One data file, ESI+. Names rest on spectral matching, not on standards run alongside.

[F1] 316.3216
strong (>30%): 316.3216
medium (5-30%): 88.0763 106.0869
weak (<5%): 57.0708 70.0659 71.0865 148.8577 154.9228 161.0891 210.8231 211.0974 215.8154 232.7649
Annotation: The ion is C19H42NO2+. RT 889 s.
Peak formulas, by exact mass: 57.0708 C4H9+; 71.0865 C5H11+; 316.3216 precursor

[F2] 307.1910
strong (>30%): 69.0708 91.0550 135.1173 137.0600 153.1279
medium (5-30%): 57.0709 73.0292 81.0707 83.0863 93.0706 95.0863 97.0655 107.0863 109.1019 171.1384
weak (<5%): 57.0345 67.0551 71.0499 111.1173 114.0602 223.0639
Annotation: Likely formula C18H26O4 ([M+H]+, ion C18H27O4+). RT 918 s.
Peak formulas, by exact mass: 57.0345 C3H5O+; 57.0709 C4H9+; 69.0708 C5H9+; 73.0292 C3H5O2+; 81.0707 C6H9+; 83.0863 C6H11+; 91.0550 C7H7+; 93.0706 C7H9+; 95.0863 C7H11+; 97.0655 C6H9O+; 107.0863 C8H11+; 109.1019 C8H13+ (loss of C10H14O4); 135.1173 C10H15+ (loss of C8H12O4); 137.0600 C8H9O2+ (loss of C10H18O2); 153.1279 C10H17O+ (loss of C8H10O3); 171.1384 C10H19O2+ (loss of C8H8O2)

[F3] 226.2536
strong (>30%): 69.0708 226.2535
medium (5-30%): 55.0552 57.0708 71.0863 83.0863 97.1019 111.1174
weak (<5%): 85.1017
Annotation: The ion is C15H32N+. RT 888 s.
Peak formulas, by exact mass: 55.0552 C4H7+ (loss of C11H25N); 57.0708 C4H9+ (loss of C11H23N); 69.0708 C5H9+ (loss of C10H23N); 71.0863 C5H11+ (loss of C10H21N); 83.0863 C6H11+ (loss of C9H21N); 97.1019 C7H13+ (loss of C8H19N); 111.1174 C8H15+ (loss of C7H17N); 226.2535 precursor

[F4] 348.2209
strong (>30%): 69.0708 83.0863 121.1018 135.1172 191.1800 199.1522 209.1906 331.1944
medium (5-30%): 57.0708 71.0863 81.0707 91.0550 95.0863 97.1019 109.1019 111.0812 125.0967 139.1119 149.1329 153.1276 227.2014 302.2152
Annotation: The ion is C17H34NO4S+. RT 909 s.
Peak formulas, by exact mass: 57.0708 C4H9+; 69.0708 C5H9+; 71.0863 C5H11+; 81.0707 C6H9+; 83.0863 C6H11+; 91.0550 C7H7+; 95.0863 C7H11+; 97.1019 C7H13+; 109.1019 C8H13+; 111.0812 C7H11O+; 121.1018 C9H13+; 125.0967 C8H13O+; 135.1172 C10H15+; 139.1119 C9H15O+; 149.1329 C11H17+ (loss of C6H17NO4S); 153.1276 C10H17O+ (loss of C7H17NO3S); 191.1800 C14H23+ (loss of C3H11NO4S); 199.1522 C12H23S+ (loss of C5H11NO4); 209.1906 C14H25O+ (loss of C3H9NO3S); 227.2014 C14H27O2+ (loss of C3H7NO2S); 302.2152 C16H32NO2S+ (loss of CH2O2); 331.1944 C17H31O4S+ (loss of NH3)

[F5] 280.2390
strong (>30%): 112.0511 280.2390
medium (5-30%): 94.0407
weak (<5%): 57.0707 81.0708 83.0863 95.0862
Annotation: Likely formula C16H29N3O ([M+H]+, ion C16H30N3O+). RT 911 s.
Peak formulas, by exact mass: 57.0707 C4H9+; 83.0863 C6H11+ (loss of C10H19N3O); 94.0407 C4H4N3+ (loss of C12H26O); 95.0862 C7H11+ (loss of C9H19N3O); 112.0511 C4H6N3O+ (loss of C12H24); 280.2390 precursor

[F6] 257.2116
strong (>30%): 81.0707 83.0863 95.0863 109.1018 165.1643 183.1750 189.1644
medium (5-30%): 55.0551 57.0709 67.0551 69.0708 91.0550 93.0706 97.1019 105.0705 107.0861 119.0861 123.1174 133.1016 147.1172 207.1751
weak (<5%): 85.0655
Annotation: The ion is C15H29O3+. RT 902 s.
Peak formulas, by exact mass: 55.0551 C4H7+; 57.0709 C4H9+; 67.0551 C5H7+ (loss of C10H22O3); 69.0708 C5H9+ (loss of C10H20O3); 81.0707 C6H9+ (loss of C9H20O3); 83.0863 C6H11+ (loss of C9H18O3); 91.0550 C7H7+ (loss of C8H22O3); 93.0706 C7H9+ (loss of C8H20O3); 95.0863 C7H11+ (loss of C8H18O3); 97.1019 C7H13+ (loss of C8H16O3); 105.0705 C8H9+ (loss of C7H20O3); 107.0861 C8H11+ (loss of C7H18O3); 109.1018 C8H13+ (loss of C7H16O3); 119.0861 C9H11+ (loss of C6H18O3); 123.1174 C9H15+ (loss of C6H14O3); 133.1016 C10H13+ (loss of C5H16O3); 165.1643 C12H21+ (loss of C3H8O3); 183.1750 C12H23O+ (loss of C3H6O2); 189.1644 C14H21+ (loss of CH8O3); 207.1751 C14H23O+ (loss of CH6O2)

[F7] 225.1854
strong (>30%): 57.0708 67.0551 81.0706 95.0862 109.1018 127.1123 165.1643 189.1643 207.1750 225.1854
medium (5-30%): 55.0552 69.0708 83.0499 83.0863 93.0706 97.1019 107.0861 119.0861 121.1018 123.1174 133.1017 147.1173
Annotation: The ion is C14H25O2+. RT 901 s.
Peak formulas, by exact mass: 55.0552 C4H7+ (loss of C10H18O2); 57.0708 C4H9+ (loss of C10H16O2); 67.0551 C5H7+ (loss of C9H18O2); 69.0708 C5H9+ (loss of C9H16O2); 81.0706 C6H9+ (loss of C8H16O2); 83.0499 C5H7O+ (loss of C9H18O); 83.0863 C6H11+ (loss of C8H14O2); 93.0706 C7H9+ (loss of C7H16O2); 95.0862 C7H11+ (loss of C7H14O2); 97.1019 C7H13+ (loss of C7H12O2); 107.0861 C8H11+ (loss of C6H14O2); 109.1018 C8H13+ (loss of C6H12O2); 119.0861 C9H11+ (loss of C5H14O2); 121.1018 C9H13+ (loss of C5H12O2); 123.1174 C9H15+ (loss of C5H10O2); 127.1123 C8H15O+ (loss of C6H10O); 147.1173 C11H15+ (loss of C3H10O2); 165.1643 C12H21+ (loss of C2H4O2); 189.1643 C14H21+ (loss of 2 H2O); 207.1750 C14H23O+ (loss of H2O); 225.1854 precursor

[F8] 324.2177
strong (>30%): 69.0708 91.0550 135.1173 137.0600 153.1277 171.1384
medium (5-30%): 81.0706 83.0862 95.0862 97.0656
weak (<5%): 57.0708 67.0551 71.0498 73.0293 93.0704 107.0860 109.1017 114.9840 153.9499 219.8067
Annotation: Likely formula C18H26O4 ([M+NH4]+, ion C18H30NO4+). Likely class: Fatty Acyls. RT 918 s.
Peak formulas, by exact mass: 69.0708 C5H9+; 81.0706 C6H9+; 83.0862 C6H11+; 91.0550 C7H7+; 93.0704 C7H9+; 95.0862 C7H11+; 97.0656 C6H9O+; 107.0860 C8H11+; 109.1017 C8H13+; 135.1173 C10H15+ (loss of C8H15NO4); 137.0600 C8H9O2+ (loss of C10H21NO2); 153.1277 C10H17O+ (loss of C8H13NO3); 171.1384 C10H19O2+ (loss of C8H11NO2)

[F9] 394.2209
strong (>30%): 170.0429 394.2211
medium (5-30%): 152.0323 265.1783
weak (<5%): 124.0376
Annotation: Likely formula C19H33NO6 ([M+Na]+, ion C19H33NNaO6+). Likely class: Carboxylic acids and derivatives. RT 903 s.
Peak formulas, by exact mass: 124.0376 C4H7NNaO2+; 152.0323 C5H7NNaO3+; 170.0429 C5H9NNaO4+; 265.1783 C14H26NaO3+ (loss of C5H7NO3); 394.2211 precursor

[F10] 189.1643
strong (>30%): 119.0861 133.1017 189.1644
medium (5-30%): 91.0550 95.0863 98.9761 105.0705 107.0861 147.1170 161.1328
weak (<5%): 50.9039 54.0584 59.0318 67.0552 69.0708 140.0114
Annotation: The ion is C14H21+. RT 904 s.
Peak formulas, by exact mass: 67.0552 C5H7+ (loss of C9H14); 69.0708 C5H9+ (loss of C9H12); 91.0550 C7H7+ (loss of C7H14); 95.0863 C7H11+ (loss of C7H10); 105.0705 C8H9+ (loss of C6H12); 107.0861 C8H11+ (loss of C6H10); 119.0861 C9H11+ (loss of C5H10); 133.1017 C10H13+ (loss of C4H8); 147.1170 C11H15+ (loss of C3H6); 161.1328 C12H17+ (loss of C2H4); 189.1644 precursor

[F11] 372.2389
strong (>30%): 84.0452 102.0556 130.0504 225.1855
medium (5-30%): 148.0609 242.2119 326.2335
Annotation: Likely formula C19H33NO6 ([M+H]+, ion C19H34NO6+). Likely class: Carboxylic acids and derivatives. RT 900 s.
Chance of each structure for C19H33NO6 [M+H]+: 0.11 CCCCCCCCCCCC(=O)CC(=O)NC(CCC(=O)O)C(=O)O (in silico); 0.04 CCCCCCCCCCCCC(=O)C(=O)NC(CCC(=O)O)C(=O)O (in silico); 0.85 other
Peak formulas, by exact mass: 84.0452 C4H6NO+; 102.0556 C4H8NO2+; 130.0504 C5H8NO3+; 148.0609 C5H10NO4+; 225.1855 C14H25O2+ (loss of C5H9NO4); 242.2119 C14H28NO2+ (loss of C5H6O4); 326.2335 C18H32NO4+ (loss of CH2O2)

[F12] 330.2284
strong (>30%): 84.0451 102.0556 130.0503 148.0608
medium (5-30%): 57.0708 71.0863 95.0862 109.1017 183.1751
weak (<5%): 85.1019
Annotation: glutamate dodecanoic acid, C17H31NO5, [M+H]+, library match (level 2). SMILES CCCCCCCCCCCC(=O)NC(CCC(=O)O)C(=O)O Branching and double-bond position are not determined by this spectrum. RT 886 s.
Peak formulas, by exact mass: 57.0708 C4H9+; 71.0863 C5H11+; 84.0451 C4H6NO+; 85.1019 C6H13+; 95.0862 C7H11+; 102.0556 C4H8NO2+; 109.1017 C8H13+; 130.0503 C5H8NO3+; 148.0608 C5H10NO4+ (loss of C12H22O); 183.1751 C12H23O+ (loss of C5H9NO4)

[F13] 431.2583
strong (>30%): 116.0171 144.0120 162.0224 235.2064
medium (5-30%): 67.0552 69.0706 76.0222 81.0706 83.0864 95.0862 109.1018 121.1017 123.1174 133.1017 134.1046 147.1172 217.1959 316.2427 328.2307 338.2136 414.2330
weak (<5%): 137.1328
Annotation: Tentative composition C21H39N2O5S+. Likely class: Carboxylic acids and derivatives. RT 907 s.
Peak formulas, by exact mass: 67.0552 C5H7+; 69.0706 C5H9+; 76.0222 C2H6NS+; 81.0706 C6H9+; 83.0864 C6H11+; 95.0862 C7H11+; 109.1018 C8H13+; 116.0171 C4H6NOS+; 121.1017 C9H13+; 123.1174 C9H15+; 133.1017 C10H13+; 137.1328 C10H17+; 144.0120 C5H6NO2S+; 147.1172 C11H15+; 162.0224 C5H8NO3S+; 217.1959 C16H25+; 235.2064 C16H27O+ (loss of C5H12N2O4S); 328.2307 C18H34NO2S+ (loss of C3H5NO3); 414.2330 C21H36NO5S+ (loss of NH3)

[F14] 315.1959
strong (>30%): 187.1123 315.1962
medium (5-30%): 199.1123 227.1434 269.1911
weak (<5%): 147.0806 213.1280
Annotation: [M+H]+ of 1,4a-dimethyl-9-oxo-7-propan-2-yl-3,4,10,10a-tetrahydro-2H-phenanthrene-1-carboxylic acid (C20H26O3); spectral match. CC(C)c1ccc2c(c1)C(=O)CC1C(C)(C(=O)O)CCCC21C. Compound class: Lipids and lipid-like molecules > Prenol lipids. RT 903 s.
Peak formulas, by exact mass: 147.0806 C10H11O+ (loss of C10H16O2); 187.1123 C13H15O+ (loss of C7H12O2); 199.1123 C14H15O+ (loss of C6H12O2); 213.1280 C15H17O+ (loss of C5H10O2); 227.1434 C16H19O+ (loss of C4H8O2); 269.1911 C19H25O+ (loss of CH2O2); 315.1962 precursor

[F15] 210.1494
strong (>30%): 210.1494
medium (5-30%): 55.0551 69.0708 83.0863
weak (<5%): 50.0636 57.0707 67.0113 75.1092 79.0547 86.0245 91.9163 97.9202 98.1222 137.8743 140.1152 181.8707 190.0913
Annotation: The ion is C12H20NO2+. RT 881 s.
Peak formulas, by exact mass: 55.0551 C4H7+ (loss of C8H13NO2); 57.0707 C4H9+ (loss of C8H11NO2); 69.0708 C5H9+ (loss of C7H11NO2); 79.0547 C6H7+ (loss of C6H13NO2); 83.0863 C6H11+ (loss of C6H9NO2); 86.0245 C3H4NO2+ (loss of C9H16); 210.1494 precursor

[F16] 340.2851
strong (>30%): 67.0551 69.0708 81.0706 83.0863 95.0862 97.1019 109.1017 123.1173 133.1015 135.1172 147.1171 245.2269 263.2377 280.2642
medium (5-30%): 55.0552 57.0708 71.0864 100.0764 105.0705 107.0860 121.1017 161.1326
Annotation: The ion is C20H38NO3+. RT 894 s.
Peak formulas, by exact mass: 55.0552 C4H7+; 57.0708 C4H9+; 67.0551 C5H7+; 69.0708 C5H9+; 71.0864 C5H11+; 81.0706 C6H9+; 83.0863 C6H11+; 95.0862 C7H11+; 97.1019 C7H13+; 100.0764 C5H10NO+; 105.0705 C8H9+; 107.0860 C8H11+; 109.1017 C8H13+; 121.1017 C9H13+; 123.1173 C9H15+; 133.1015 C10H13+; 135.1172 C10H15+; 147.1171 C11H15+ (loss of C9H23NO3); 161.1326 C12H17+ (loss of C8H21NO3); 245.2269 C18H29+ (loss of C2H9NO3); 263.2377 C18H31O+ (loss of C2H7NO2); 280.2642 C18H34NO+ (loss of C2H4O2)

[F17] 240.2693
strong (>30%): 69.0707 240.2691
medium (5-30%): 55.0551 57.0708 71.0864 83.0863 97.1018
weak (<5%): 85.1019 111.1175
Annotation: The ion is C16H34N+. RT 915 s.
Peak formulas, by exact mass: 55.0551 C4H7+ (loss of C12H27N); 57.0708 C4H9+ (loss of C12H25N); 69.0707 C5H9+ (loss of C11H25N); 71.0864 C5H11+ (loss of C11H23N); 83.0863 C6H11+ (loss of C10H23N); 85.1019 C6H13+ (loss of C10H21N); 97.1018 C7H13+ (loss of C9H21N); 111.1175 C8H15+ (loss of C8H19N); 240.2691 precursor

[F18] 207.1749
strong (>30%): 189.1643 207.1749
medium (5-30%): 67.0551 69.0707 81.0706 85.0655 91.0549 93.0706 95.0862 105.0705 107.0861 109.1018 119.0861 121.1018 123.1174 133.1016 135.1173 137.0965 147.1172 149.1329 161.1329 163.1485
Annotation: The ion is C14H23O+. RT 902 s.
Peak formulas, by exact mass: 67.0551 C5H7+ (loss of C9H16O); 69.0707 C5H9+ (loss of C9H14O); 81.0706 C6H9+ (loss of C8H14O); 85.0655 C5H9O+ (loss of C9H14); 91.0549 C7H7+ (loss of C7H16O); 93.0706 C7H9+ (loss of C7H14O); 95.0862 C7H11+ (loss of C7H12O); 105.0705 C8H9+ (loss of C6H14O); 107.0861 C8H11+ (loss of C6H12O); 109.1018 C8H13+ (loss of C6H10O); 119.0861 C9H11+ (loss of C5H12O); 121.1018 C9H13+ (loss of C5H10O); 123.1174 C9H15+ (loss of C5H8O); 133.1016 C10H13+ (loss of C4H10O); 135.1173 C10H15+ (loss of C4H8O); 137.0965 C9H13O+ (loss of C5H10); 147.1172 C11H15+ (loss of C3H8O); 149.1329 C11H17+ (loss of C3H6O); 161.1329 C12H17+ (loss of C2H6O); 163.1485 C12H19+ (loss of C2H4O); 189.1643 C14H21+ (loss of H2O); 207.1749 precursor

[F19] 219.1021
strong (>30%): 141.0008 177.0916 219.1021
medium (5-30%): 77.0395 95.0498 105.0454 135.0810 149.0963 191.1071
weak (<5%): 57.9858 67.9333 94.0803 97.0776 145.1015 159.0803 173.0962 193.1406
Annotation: The ion is C13H15O3+. RT 880 s.
Chance of each structure for C13H16O4 [M+H-H2O]+: 0.08 CC12CCC(=O)C(CCC(=O)O)=C1CCC2=O; 0.04 CC1(C)CC(=O)C2=C(C1)OC1OC(=O)CC21C; 0.88 other
Peak formulas, by exact mass: 77.0395 C6H5+ (loss of C7H10O3); 95.0498 C6H7O+ (loss of C7H8O2); 135.0810 C9H11O+ (loss of C4H4O2); 145.1015 C11H13+ (loss of C2H2O3); 149.0963 C10H13O+ (loss of C3H2O2); 159.0803 C11H11O+ (loss of C2H4O2); 173.0962 C12H13O+ (loss of CH2O2); 177.0916 C11H13O2+ (loss of C2H2O); 191.1071 C12H15O2+ (loss of CO); 219.1021 precursor

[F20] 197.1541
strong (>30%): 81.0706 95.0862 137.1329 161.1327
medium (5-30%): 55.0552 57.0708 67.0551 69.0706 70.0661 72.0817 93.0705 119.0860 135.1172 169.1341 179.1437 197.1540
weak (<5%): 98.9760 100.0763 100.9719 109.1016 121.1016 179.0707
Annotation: Formula only (level 4): ion C12H21O2+; adduct uncertain. RT 889 s.
Peak formulas, by exact mass: 55.0552 C4H7+ (loss of C8H14O2); 57.0708 C4H9+ (loss of C8H12O2); 67.0551 C5H7+ (loss of C7H14O2); 69.0706 C5H9+ (loss of C7H12O2); 81.0706 C6H9+ (loss of C6H12O2); 93.0705 C7H9+ (loss of C5H12O2); 95.0862 C7H11+ (loss of C5H10O2); 109.1016 C8H13+ (loss of C4H8O2); 119.0860 C9H11+ (loss of C3H10O2); 135.1172 C10H15+ (loss of C2H6O2); 137.1329 C10H17+ (loss of C2H4O2); 161.1327 C12H17+ (loss of 2 H2O); 179.1437 C12H19O+ (loss of H2O); 197.1540 precursor

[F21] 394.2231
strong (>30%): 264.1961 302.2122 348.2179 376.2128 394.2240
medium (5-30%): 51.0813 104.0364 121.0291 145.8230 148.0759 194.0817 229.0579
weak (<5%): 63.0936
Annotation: The ion is C21H32NO6+. Likely class: Carboxylic acids and derivatives. RT 882 s.
Peak formulas, by exact mass: 121.0291 C7H5O2+; 148.0759 C9H10NO+; 194.0817 C10H12NO3+; 264.1961 C16H26NO2+ (loss of C5H6O4); 302.2122 C19H28NO2+ (loss of C2H4O4); 348.2179 C20H30NO4+ (loss of CH2O2); 376.2128 C21H30NO5+ (loss of H2O); 394.2240 precursor

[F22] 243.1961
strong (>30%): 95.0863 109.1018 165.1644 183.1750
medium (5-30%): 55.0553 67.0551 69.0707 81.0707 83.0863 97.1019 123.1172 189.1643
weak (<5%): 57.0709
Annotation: The ion is C14H27O3+. RT 900 s.
Chance of each structure for C14H26O3 [M+H]+: 0.15 [(Z)-12-hydroxydodec-9-enyl] acetate, CC(=O)OCCCCCCCCC=CCCO; 0.85 other
Peak formulas, by exact mass: 55.0553 C4H7+ (loss of C10H20O3); 57.0709 C4H9+ (loss of C10H18O3); 67.0551 C5H7+ (loss of C9H20O3); 69.0707 C5H9+ (loss of C9H18O3); 81.0707 C6H9+ (loss of C8H18O3); 83.0863 C6H11+ (loss of C8H16O3); 95.0863 C7H11+ (loss of C7H16O3); 97.1019 C7H13+ (loss of C7H14O3); 109.1018 C8H13+ (loss of C6H14O3); 123.1172 C9H15+ (loss of C5H12O3); 165.1644 C12H21+ (loss of C2H6O3); 183.1750 C12H23O+ (loss of C2H4O2); 189.1643 C14H21+ (loss of 3 H2O)

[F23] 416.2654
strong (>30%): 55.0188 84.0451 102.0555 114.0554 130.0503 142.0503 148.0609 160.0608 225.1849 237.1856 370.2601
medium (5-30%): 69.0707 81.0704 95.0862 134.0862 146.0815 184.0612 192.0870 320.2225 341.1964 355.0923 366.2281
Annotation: The ion is C21H38NO7+. Likely class: Carboxylic acids and derivatives. RT 913 s.
Peak formulas, by exact mass: 55.0188 C3H3O+; 69.0707 C5H9+; 81.0704 C6H9+; 84.0451 C4H6NO+; 95.0862 C7H11+; 102.0555 C4H8NO2+; 114.0554 C5H8NO2+; 130.0503 C5H8NO3+; 142.0503 C6H8NO3+; 146.0815 C6H12NO3+; 148.0609 C5H10NO4+; 160.0608 C6H10NO4+; 184.0612 C8H10NO4+; 192.0870 C7H14NO5+; 225.1849 C14H25O2+ (loss of C7H13NO5); 237.1856 C15H25O2+ (loss of C6H13NO5); 320.2225 C19H30NO3+ (loss of C2H8O4); 341.1964 C18H29O6+ (loss of C3H9NO); 366.2281 C20H32NO5+ (loss of CH6O2); 370.2601 C20H36NO5+ (loss of CH2O2)

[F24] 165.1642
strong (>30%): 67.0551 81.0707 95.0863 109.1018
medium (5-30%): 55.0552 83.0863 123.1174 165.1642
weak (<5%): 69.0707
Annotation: The ion is C12H21+. RT 901 s.
Chance of each structure for C12H22O [M+H-H2O]+: 0.06 Geosmin, CC1CCCC2(C)CCCCC12O; 0.06 dodeca-3,5-dien-2-ol, CCCCCCC=CC=CC(C)O; 0.03 CCC=CC=CC(O)CCCCC (in silico); 0.85 other
Peak formulas, by exact mass: 55.0552 C4H7+ (loss of C8H14); 67.0551 C5H7+ (loss of C7H14); 69.0707 C5H9+ (loss of C7H12); 81.0707 C6H9+ (loss of C6H12); 83.0863 C6H11+ (loss of C6H10); 95.0863 C7H11+ (loss of C5H10); 109.1018 C8H13+ (loss of C4H8); 123.1174 C9H15+ (loss of C3H6); 165.1642 precursor

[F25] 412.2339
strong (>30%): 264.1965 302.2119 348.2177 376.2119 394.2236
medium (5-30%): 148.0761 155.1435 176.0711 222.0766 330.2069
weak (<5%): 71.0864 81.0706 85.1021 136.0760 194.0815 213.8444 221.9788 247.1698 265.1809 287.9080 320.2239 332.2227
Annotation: The ion is C21H34NO7+. Likely class: Carboxylic acids and derivatives. RT 882 s.
Peak formulas, by exact mass: 148.0761 C9H10NO+; 155.1435 C10H19O+; 176.0711 C10H10NO2+; 194.0815 C10H12NO3+; 222.0766 C11H12NO4+ (loss of C10H22O3); 247.1698 C16H23O2+ (loss of C5H11NO5); 264.1965 C16H26NO2+ (loss of C5H8O5); 302.2119 C19H28NO2+ (loss of C2H6O5); 320.2239 C19H30NO3+ (loss of C2H4O4); 330.2069 C20H28NO3+ (loss of CH6O4); 348.2177 C20H30NO4+ (loss of CH2O2 + H2O); 394.2236 C21H32NO6+ (loss of H2O)

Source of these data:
Organism or sample type: Pseudomonas vranovensis
Instrument: Q Exactive
Preparation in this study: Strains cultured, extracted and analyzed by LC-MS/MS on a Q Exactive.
Strain: T-26
Title: Tiny Earth JGI strains Batch 1
MassIVE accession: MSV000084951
